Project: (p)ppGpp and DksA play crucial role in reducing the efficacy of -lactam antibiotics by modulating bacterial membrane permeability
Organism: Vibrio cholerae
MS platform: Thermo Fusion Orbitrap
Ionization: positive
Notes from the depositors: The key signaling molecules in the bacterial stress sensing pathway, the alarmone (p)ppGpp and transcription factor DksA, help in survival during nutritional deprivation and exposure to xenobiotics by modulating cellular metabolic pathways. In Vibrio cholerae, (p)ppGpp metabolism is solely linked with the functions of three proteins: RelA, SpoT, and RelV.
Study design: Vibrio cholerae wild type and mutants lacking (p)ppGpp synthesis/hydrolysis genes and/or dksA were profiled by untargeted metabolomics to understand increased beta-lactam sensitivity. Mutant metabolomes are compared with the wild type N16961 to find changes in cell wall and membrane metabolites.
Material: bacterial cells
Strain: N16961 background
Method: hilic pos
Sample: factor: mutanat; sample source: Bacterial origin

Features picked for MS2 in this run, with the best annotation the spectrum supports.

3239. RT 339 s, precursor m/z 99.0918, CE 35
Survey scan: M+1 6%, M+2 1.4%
**Abundant [>30%]** 99.092 [precursor]
**Low abundance [<10%]** 55.055 [C4H7+ loss of CH4N2], 57.045 [C2H5N2+ loss of C3H6], 72.081 [C4H10N+ loss of HCN], 81.114
Annotation: C5H11N2+; most likely C5H10N2 as [M+H]+. No structure assigned.
Chance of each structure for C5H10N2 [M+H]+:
  4,5,6,7-tetrahydro-1H-1,3-diazepine, C1=NCCCCN1 (0.13)
  pyrrolidin-1-ylmethanimine, N=CN1CCCC1 (0.13)
  5-methyl-1,4,5,6-tetrahydropyrimidine, CC1CN=CNC1 (0.03)
  none of these (0.71)

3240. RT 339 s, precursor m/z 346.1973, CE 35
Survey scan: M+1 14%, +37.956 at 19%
**Abundant [>30%]** 72.081 [C4H10N+]
**Less abundant [10-30%]** 112.896, 217.156 [C10H21N2O3+ loss of C5H7NO3], 229.119 [C10H17N2O4+ loss of C5H11NO2]
**Low abundance [<10%]** 84.063, 114.893, 228.858, 308.199
Annotation: C15H28N3O6+; most likely C15H27N3O6 as [M+H]+. No structure assigned. Likely class: Carboxylic acids and derivatives.

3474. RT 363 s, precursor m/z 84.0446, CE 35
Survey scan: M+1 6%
**Abundant [>30%]** 56.050 [C3H6N+ loss of CO], 84.045 [precursor]
**Low abundance [<10%]** 50.949, 76.886
Annotation: Ion formula C4H6NO+; adduct and structure open. May be an in-source fragment.

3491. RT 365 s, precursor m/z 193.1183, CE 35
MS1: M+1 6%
**Abundant [>30%]** 59.050 [C3H7O+ loss of C4H10N2O3], 134.082 [C5H12NO3+ loss of C2H5NO], 193.119 [precursor]
**Less abundant [10-30%]** 57.034 [C3H5O+ loss of C4H12N2O3], 101.071 [C4H9N2O+ loss of C3H8O3], 116.071 [C5H10NO2+ loss of C2H7NO2]
**Low abundance [<10%]** 56.050 [C3H6N+ loss of C4H11NO4], 60.045 [C2H6NO+ loss of C5H11NO3], 72.045 [C3H6NO+ loss of C4H11NO3], 86.060 [C4H8NO+ loss of C3H9NO3], 89.071 [C3H9N2O+ loss of C4H8O3], 104.071 [C4H10NO2+ loss of C3H7NO2], 175.108
Annotation: C7H17N2O4+; most likely C7H16N2O4 as [M+H]+. No structure assigned. Likely class: Carboxylic acids and derivatives.
Chance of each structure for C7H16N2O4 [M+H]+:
  NC(=O)CCNC(CO)(CO)CO (0.49)
  none of these (0.51)

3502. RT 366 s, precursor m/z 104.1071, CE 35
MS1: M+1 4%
**Abundant [>30%]** 60.081 [C3H10N+ loss of C2H4O], 104.108 [precursor]
**Less abundant [10-30%]** 58.065 [C3H8N+ loss of C2H6O]
**Low abundance [<10%]** 79.047, 85.948, 99.135
Annotation: Ion formula C5H14NO+; adduct and structure open. Likely class: Organonitrogen compounds.

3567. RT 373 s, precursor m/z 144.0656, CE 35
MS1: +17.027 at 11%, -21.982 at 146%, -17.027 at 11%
**Abundant [>30%]** 70.066 [C4H8N+ loss of C2H2O3], 98.061 [C5H8NO+ loss of CH2O2]
**Less abundant [10-30%]** 55.018 [C3H3O+ loss of C3H7NO2], 59.897, 66.931, 70.090, 80.043, 107.034, 113.917, 121.051, 136.123, 144.066 [precursor]
Annotation: Ion formula C6H10NO3+; adduct and structure open.
Chance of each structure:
  Aminoadipate, NC(CCCC(=O)O)C(=O)O as [M+H-H2O]+ (0.30)
  O=C1CCCC(C(=O)O)N1 as [M+H]+ (0.08)
  none of these (0.62)

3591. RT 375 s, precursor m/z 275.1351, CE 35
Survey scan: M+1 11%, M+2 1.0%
**Abundant [>30%]** 59.050 [C3H7O+], 70.066 [C4H8N+], 71.086 [C5H11+], 175.120 [C6H15N4O2+ loss of C4H4O3], 275.136 [precursor]
**Less abundant [10-30%]** 57.070 [C4H9+], 60.056, 85.102 [C6H13+ loss of C4H6N4O5], 95.061 [C5H7N2+ loss of C5H12N2O5], 100.040 [C4H6NO2+ loss of C6H13N3O3], 112.087 [C5H10N3+ loss of C5H9NO5], 116.071 [C5H10NO2+ loss of C5H9N3O3], 240.099 [C10H14N3O4+ loss of H2O + NH3]
**Low abundance [<10%]** 71.050 [C4H7O+], 72.081 [C4H10N+], 97.077 [C5H9N2+ loss of C5H10N2O5], 101.024 [C4H5O3+ loss of C6H14N4O2], 115.087 [C5H11N2O+ loss of C5H8N2O4], 130.098 [C5H12N3O+ loss of C5H7NO4], 140.083 [C6H10N3O+ loss of C4H9NO4], 152.071 [C8H10NO2+ loss of C2H9N3O3], 158.093 [C6H12N3O2+ loss of C4H7NO3], 197.093 [C9H13N2O3+ loss of CH6N2O2], 198.077 [C9H12NO4+ loss of CH7N3O], 212.104 [C9H14N3O3+ loss of CH5NO2], 215.103 [C9H15N2O4+ loss of CH4N2O], 216.088 [C9H14NO5+ loss of CH5N3], 222.088 [C10H12N3O3+ loss of 2 H2O + NH3]
Annotation: C10H19N4O5+; most likely C10H18N4O5 as [M+H]+. No structure assigned. Likely class: Carboxylic acids and derivatives.

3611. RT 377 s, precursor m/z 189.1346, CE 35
**Abundant [>30%]** 70.066 [C4H8N+ loss of C3H9N3O2], 84.081 [C5H10N+ loss of C2H7N3O2]
**Less abundant [10-30%]** 60.056, 129.103 [C6H13N2O+ loss of CH4N2O], 130.087 [C6H12NO2+ loss of CH5N3]
**Low abundance [<10%]** 147.114 [C6H15N2O2+ loss of CH2N2], 189.135 [precursor]
Annotation: Ion formula C7H17N4O2+; adduct and structure open. Likely class: Carboxylic acids and derivatives.
